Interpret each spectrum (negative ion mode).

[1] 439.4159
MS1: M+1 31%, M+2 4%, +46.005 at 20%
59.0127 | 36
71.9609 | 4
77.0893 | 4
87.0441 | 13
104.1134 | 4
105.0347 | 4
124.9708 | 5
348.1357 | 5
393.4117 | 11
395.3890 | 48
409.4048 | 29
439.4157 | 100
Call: The ion is C28H55O3-. It comes off at 875 s. CE 30.
Peaks:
- 87.0441: C4H7O2-
- 395.3890: C26H51O2- (loss of C2H4O)
- 409.4048: C27H53O2- (loss of CH2O)
- 439.4157: C28H55O3- (precursor)

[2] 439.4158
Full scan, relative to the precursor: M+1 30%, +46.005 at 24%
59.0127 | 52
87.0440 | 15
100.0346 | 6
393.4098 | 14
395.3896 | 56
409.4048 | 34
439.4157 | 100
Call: The ion is C28H55O3-. It comes off at 854 s. CE 30.
Peaks:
- 87.0440: C4H7O2-
- 393.4098: C27H53O- (loss of CH2O2)
- 395.3896: C26H51O2- (loss of C2H4O)
- 409.4048: C27H53O2- (loss of CH2O)
- 439.4157: C28H55O3- (precursor)

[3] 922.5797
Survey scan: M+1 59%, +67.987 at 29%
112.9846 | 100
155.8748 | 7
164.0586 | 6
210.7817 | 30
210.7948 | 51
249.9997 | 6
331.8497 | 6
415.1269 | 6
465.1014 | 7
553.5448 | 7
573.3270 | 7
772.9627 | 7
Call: The ion is C48H86NNaO12P-. This ion alone may not settle the call. It comes off at 794 s. CE 30.
Peaks:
- 112.9846: C2H2NaO4-

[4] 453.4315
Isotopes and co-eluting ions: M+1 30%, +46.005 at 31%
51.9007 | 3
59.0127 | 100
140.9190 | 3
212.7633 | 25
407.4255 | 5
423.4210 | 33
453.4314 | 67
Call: The ion is C29H57O3-. Class: Fatty Acyls. It comes off at 799 s. CE 30.
Peaks:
- 59.0127: C2H3O2-
- 407.4255: C28H55O- (loss of CH2O2)
- 423.4210: C28H55O2- (loss of CH2O)
- 453.4314: C29H57O3- (precursor)

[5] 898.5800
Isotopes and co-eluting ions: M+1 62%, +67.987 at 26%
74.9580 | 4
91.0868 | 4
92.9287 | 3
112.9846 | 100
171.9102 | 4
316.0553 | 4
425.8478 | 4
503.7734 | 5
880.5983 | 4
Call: The ion is C46H86NNaO12P-. This ion alone may not settle the call. It comes off at 808 s. CE 30.
Peaks:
- 112.9846: C2H2NaO4-

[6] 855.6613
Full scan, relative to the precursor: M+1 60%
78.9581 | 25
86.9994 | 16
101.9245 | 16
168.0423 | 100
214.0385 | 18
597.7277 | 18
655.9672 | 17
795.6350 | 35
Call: Level 3: SM 42:3;O2 | C47H91N2O6P | [M+HCOO]-. It comes off at 859 s. CE 30.
Peaks:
- 78.9581: O3P-
- 168.0423: C4H11NO4P-
- 214.0385: C11H6N2O3-•
- 795.6350: C46H88N2O6P- (loss of C2H4O2)

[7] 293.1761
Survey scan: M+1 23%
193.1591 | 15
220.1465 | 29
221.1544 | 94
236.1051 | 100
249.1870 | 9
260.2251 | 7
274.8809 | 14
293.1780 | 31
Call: The ion is C17H25O4-. It comes off at 932 s. CE 30.
Peaks:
- 193.1591: C13H21O-
- 220.1465: C14H20O2-•
- 221.1544: C14H21O2- (loss of C3H4O2)
- 236.1051: C13H16O4-•
- 293.1780: C17H25O4- (precursor)

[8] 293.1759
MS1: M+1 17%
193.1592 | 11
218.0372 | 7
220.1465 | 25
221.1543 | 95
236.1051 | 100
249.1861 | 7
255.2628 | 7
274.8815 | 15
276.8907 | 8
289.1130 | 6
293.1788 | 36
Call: The ion is C17H25O4-. It comes off at 848 s. CE 30.
Peaks:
- 193.1592: C13H21O-
- 220.1465: C14H20O2-•
- 221.1543: C14H21O2- (loss of C3H4O2)
- 236.1051: C13H16O4-•
- 249.1861: C16H25O2- (loss of CO2)

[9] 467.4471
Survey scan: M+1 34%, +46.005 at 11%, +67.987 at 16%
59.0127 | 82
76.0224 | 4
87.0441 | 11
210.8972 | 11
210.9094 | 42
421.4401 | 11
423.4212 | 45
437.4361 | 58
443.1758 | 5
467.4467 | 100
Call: The ion is C30H59O3-. Class: Fatty Acyls. It comes off at 886 s. CE 30.
Peaks:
- 59.0127: C2H3O2-
- 87.0441: C4H7O2-
- 421.4401: C29H57O- (loss of CH2O2)
- 423.4212: C28H55O2- (loss of C2H4O)
- 437.4361: C29H57O2- (loss of CH2O)
- 467.4467: C30H59O3- (precursor)

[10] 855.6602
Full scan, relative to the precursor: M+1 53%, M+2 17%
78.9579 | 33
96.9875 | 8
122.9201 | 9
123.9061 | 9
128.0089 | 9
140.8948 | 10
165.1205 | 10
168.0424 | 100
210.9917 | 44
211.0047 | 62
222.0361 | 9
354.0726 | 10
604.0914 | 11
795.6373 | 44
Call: Lipid: SM 42:3;O2 (C47H91N2O6P, [M+HCOO]-). Only the total of carbons and double bonds is known. It comes off at 880 s. CE 30.
Peaks:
- 168.0424: C4H11NO4P-
- 210.9917: C7H4N2O4P-
- 795.6373: C46H88N2O6P- (loss of C2H4O2)

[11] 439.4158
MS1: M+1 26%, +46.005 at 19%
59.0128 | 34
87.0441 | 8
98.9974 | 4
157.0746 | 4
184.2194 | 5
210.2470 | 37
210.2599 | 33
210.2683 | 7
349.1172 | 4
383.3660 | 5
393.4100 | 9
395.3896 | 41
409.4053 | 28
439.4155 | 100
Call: The ion is C28H55O3-. It comes off at 896 s. CE 30.
Peaks:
- 59.0128: C2H3O2-
- 87.0441: C4H7O2-
- 393.4100: C27H53O- (loss of CH2O2)
- 395.3896: C26H51O2- (loss of C2H4O)
- 409.4053: C27H53O2- (loss of CH2O)
- 439.4155: C28H55O3- (precursor)

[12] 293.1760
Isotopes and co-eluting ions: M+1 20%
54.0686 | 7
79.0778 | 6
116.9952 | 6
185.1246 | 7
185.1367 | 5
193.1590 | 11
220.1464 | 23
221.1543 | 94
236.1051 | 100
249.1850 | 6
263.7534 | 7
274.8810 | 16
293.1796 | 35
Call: The ion is C17H25O4-. It comes off at 869 s. CE 30.
Peaks:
- 193.1590: C13H21O-
- 220.1464: C14H20O2-•
- 221.1543: C14H21O2- (loss of C3H4O2)
- 236.1051: C13H16O4-•
- 249.1850: C16H25O2- (loss of CO2)

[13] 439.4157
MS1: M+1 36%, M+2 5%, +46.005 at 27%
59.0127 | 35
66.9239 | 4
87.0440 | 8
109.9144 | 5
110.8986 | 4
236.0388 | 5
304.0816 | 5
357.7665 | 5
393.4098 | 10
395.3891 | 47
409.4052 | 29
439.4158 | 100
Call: The ion is C28H55O3-. It comes off at 864 s. CE 30.
Peaks:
- 87.0440: C4H7O2-
- 393.4098: C27H53O- (loss of CH2O2)
- 395.3891: C26H51O2- (loss of C2H4O)
- 409.4052: C27H53O2- (loss of CH2O)
- 439.4158: C28H55O3- (precursor)

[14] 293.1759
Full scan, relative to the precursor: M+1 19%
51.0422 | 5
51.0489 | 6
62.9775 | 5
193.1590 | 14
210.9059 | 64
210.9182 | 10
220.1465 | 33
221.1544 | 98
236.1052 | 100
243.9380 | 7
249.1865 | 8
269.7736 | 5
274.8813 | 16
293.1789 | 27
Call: Ion C17H25O4-, likely [M-H]- of C17H26O4; structure open. It comes off at 796 s. CE 30.
Peaks:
- 193.1590: C13H21O-
- 220.1465: C14H20O2-•
- 221.1544: C14H21O2- (loss of C3H4O2)
- 236.1052: C13H16O4-•
- 249.1865: C16H25O2- (loss of CO2)
Possible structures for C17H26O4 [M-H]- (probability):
- CC(C)(C)C1=CC(O)(CCC(=O)O)C=C(C(C)(C)C)C1=O 0.32
- 2-(3,5-ditert-butyl-4-hydroxyphenoxy)propanoic acid, CC(Oc1cc(C(C)(C)C)c(O)c(C(C)(C)C)c1)C(=O)O 0.10
- none of these 0.58

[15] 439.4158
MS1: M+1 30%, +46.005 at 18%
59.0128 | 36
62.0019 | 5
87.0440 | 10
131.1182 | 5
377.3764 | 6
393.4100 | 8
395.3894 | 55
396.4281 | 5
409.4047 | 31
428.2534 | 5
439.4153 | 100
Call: The ion is C28H55O3-. It comes off at 812 s. CE 30.
Peaks:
- 59.0128: C2H3O2-
- 87.0440: C4H7O2-
- 393.4100: C27H53O- (loss of CH2O2)
- 395.3894: C26H51O2- (loss of C2H4O)
- 409.4047: C27H53O2- (loss of CH2O)
- 439.4153: C28H55O3- (precursor)

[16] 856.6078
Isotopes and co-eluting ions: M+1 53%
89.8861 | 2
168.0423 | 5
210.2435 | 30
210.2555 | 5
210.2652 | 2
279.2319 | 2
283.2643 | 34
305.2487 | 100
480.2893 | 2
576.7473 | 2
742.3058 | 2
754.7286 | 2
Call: Ion C47H87NO10P-, likely [M+HCOO]- of C46H86NO8P; structure open. Class: Glycerophospholipids. It comes off at 821 s. CE 30.
Peaks:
- 168.0423: C4H11NO4P-
- 283.2643: C18H35O2-
- 305.2487: C20H33O2-

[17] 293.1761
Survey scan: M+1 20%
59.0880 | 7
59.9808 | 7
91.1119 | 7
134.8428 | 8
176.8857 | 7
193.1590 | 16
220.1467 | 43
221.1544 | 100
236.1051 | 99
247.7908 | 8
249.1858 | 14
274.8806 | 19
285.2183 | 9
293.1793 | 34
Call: Ion C17H25O4-, likely [M-H]- of C17H26O4; structure open. It comes off at 921 s. CE 30.
Peaks:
- 193.1590: C13H21O-
- 220.1467: C14H20O2-•
- 221.1544: C14H21O2- (loss of C3H4O2)
- 236.1051: C13H16O4-•
- 249.1858: C16H25O2- (loss of CO2)
Possible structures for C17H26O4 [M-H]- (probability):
- CC(C)(C)C1=CC(O)(CCC(=O)O)C=C(C(C)(C)C)C1=O 0.33
- 2-(3,5-ditert-butyl-4-hydroxyphenoxy)propanoic acid, CC(Oc1cc(C(C)(C)C)c(O)c(C(C)(C)C)c1)C(=O)O 0.10
- none of these 0.57

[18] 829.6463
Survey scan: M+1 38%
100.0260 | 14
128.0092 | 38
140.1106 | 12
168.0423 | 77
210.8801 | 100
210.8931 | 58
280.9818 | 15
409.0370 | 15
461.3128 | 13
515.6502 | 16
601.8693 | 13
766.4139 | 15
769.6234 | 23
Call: Fragments are those of a sphingomyelin. Mass fits SM 40:2;O2, C45H89N2O6P, as [M+HCOO]-. Only the total of carbons and double bonds is known. It comes off at 848 s. CE 30.
Peaks:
- 168.0423: C4H11NO4P-
- 461.3128: C23H46N2O5P-
- 769.6234: C44H86N2O6P- (loss of C2H4O2)

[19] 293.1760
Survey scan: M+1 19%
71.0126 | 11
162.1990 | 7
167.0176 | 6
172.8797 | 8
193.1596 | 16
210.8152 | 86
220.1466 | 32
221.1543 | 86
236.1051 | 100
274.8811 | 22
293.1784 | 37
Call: Ion C17H25O4-, likely [M-H]- of C17H26O4; structure open. It comes off at 890 s. CE 30.
Peaks:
- 193.1596: C13H21O-
- 220.1466: C14H20O2-•
- 221.1543: C14H21O2- (loss of C3H4O2)
- 236.1051: C13H16O4-•
- 293.1784: C17H25O4- (precursor)
Possible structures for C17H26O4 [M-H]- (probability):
- CC(C)(C)C1=CC(O)(CCC(=O)O)C=C(C(C)(C)C)C1=O 0.33
- 2-(3,5-ditert-butyl-4-hydroxyphenoxy)propanoic acid, CC(Oc1cc(C(C)(C)C)c(O)c(C(C)(C)C)c1)C(=O)O 0.10
- none of these 0.57

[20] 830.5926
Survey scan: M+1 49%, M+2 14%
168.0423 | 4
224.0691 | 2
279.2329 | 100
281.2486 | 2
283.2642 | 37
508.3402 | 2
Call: Ion C45H85NO10P-, likely [M+HCOO]- of C44H84NO8P; structure open. Class: Glycerophospholipids. It comes off at 795 s. CE 30.
Peaks:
- 279.2329: C18H31O2-
- 283.2642: C18H35O2-

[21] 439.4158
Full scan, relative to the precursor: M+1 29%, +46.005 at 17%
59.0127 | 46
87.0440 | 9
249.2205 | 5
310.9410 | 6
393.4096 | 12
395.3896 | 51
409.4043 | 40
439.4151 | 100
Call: The ion is C28H55O3-. It comes off at 781 s. CE 30.
Peaks:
- 59.0127: C2H3O2-
- 393.4096: C27H53O- (loss of CH2O2)
- 395.3896: C26H51O2- (loss of C2H4O)
- 409.4043: C27H53O2- (loss of CH2O)
- 439.4151: C28H55O3- (precursor)

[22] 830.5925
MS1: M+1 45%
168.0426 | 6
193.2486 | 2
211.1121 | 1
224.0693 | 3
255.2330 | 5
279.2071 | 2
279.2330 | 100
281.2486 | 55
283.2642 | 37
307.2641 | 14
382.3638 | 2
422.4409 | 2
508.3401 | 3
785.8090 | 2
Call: Ion C45H85NO10P-, likely [M+HCOO]- of C44H84NO8P; structure open. Class: Glycerophospholipids. It comes off at 784 s. CE 30.
Peaks:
- 168.0426: C4H11NO4P-
- 255.2330: C16H31O2-
- 279.2330: C18H31O2-
- 281.2486: C18H33O2-
- 283.2642: C18H35O2-
- 307.2641: C20H35O2-

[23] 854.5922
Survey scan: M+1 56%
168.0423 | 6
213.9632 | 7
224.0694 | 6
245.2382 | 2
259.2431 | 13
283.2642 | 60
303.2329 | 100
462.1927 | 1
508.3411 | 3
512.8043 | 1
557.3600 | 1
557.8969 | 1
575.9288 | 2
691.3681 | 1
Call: Lipid PC 38:4 (C46H84NO8P, [M+HCOO]-); chains and positions are not fixed. It comes off at 800 s. CE 30.
Peaks:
- 168.0423: C4H11NO4P-
- 224.0694: C7H15NO5P-
- 259.2431: C19H31-
- 283.2642: C18H35O2-
- 303.2329: C20H31O2-

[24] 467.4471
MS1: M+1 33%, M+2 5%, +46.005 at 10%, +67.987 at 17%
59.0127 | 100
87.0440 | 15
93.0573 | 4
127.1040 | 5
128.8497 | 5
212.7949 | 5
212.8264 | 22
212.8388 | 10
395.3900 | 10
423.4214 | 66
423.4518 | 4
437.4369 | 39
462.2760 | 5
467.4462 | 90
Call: The ion is C30H59O3-. Class: Fatty Acyls. It comes off at 817 s. CE 30.
Peaks:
- 59.0127: C2H3O2-
- 87.0440: C4H7O2-
- 437.4369: C29H57O2- (loss of CH2O)
- 467.4462: C30H59O3- (precursor)

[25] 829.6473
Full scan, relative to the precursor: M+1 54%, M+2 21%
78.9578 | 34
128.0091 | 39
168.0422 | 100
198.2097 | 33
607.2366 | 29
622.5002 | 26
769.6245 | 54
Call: Level 3: SM 40:2;O2 | C45H89N2O6P | [M+HCOO]-. It comes off at 880 s. CE 30.
Peaks:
- 168.0422: C4H11NO4P-

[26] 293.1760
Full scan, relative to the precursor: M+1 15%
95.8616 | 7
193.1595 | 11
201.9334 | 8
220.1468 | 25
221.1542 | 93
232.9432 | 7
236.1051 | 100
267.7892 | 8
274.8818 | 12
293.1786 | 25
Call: The ion is C17H25O4-. It comes off at 786 s. CE 30.
Peaks:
- 193.1595: C13H21O-
- 220.1468: C14H20O2-•
- 221.1542: C14H21O2- (loss of C3H4O2)
- 236.1051: C13H16O4-•
- 293.1786: C17H25O4- (precursor)

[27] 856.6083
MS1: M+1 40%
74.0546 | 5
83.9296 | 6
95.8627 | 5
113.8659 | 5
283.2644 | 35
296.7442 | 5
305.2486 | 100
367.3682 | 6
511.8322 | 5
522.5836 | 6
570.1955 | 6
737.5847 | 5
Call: Lipid PC 38:3 (C46H86NO8P, [M+HCOO]-); chains and positions are not fixed. It comes off at 842 s. CE 30.
Peaks:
- 283.2644: C18H35O2-
- 305.2486: C20H33O2-
- 737.5847: C44H82O6P-

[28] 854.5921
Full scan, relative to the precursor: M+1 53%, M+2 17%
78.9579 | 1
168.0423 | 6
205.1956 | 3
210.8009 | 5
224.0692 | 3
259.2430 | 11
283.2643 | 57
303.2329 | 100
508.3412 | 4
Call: Lipid PC 38:4 (C46H84NO8P, [M+HCOO]-); chains and positions are not fixed. It comes off at 779 s. CE 30.
Peaks:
- 168.0423: C4H11NO4P-
- 259.2430: C19H31-
- 283.2643: C18H35O2-
- 303.2329: C20H31O2-

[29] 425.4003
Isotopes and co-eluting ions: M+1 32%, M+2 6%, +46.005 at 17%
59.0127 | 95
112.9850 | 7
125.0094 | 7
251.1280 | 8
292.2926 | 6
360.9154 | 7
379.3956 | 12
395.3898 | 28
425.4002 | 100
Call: The ion is C27H53O3-. Class: Fatty Acyls. It comes off at 919 s. CE 30.
Peaks:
- 59.0127: C2H3O2-
- 395.3898: C26H51O2- (loss of CH2O)
- 425.4002: C27H53O3- (precursor)

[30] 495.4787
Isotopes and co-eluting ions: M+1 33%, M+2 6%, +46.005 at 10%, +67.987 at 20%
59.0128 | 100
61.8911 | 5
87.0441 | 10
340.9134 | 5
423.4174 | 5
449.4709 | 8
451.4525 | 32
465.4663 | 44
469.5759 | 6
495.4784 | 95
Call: The ion is C32H63O3-. It comes off at 887 s. CE 30.
Peaks:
- 59.0128: C2H3O2-
- 87.0441: C4H7O2-
- 449.4709: C31H61O- (loss of CH2O2)
- 451.4525: C30H59O2- (loss of C2H4O)
- 465.4663: C31H61O2- (loss of CH2O)
- 495.4784: C32H63O3- (precursor)

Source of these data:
Mass spectrometer: Thermo Q Exactive HF-X Orbitrap
This injection: method: reversed phase C30, polarity switching; run type: pooled QC; material: Blood (plasma); chromatography: Reversed phase; Thermo Accucore C30 (150 x 2.1 mm, 2.6 µm); sample source: Plasma VLDL Fraction
Project: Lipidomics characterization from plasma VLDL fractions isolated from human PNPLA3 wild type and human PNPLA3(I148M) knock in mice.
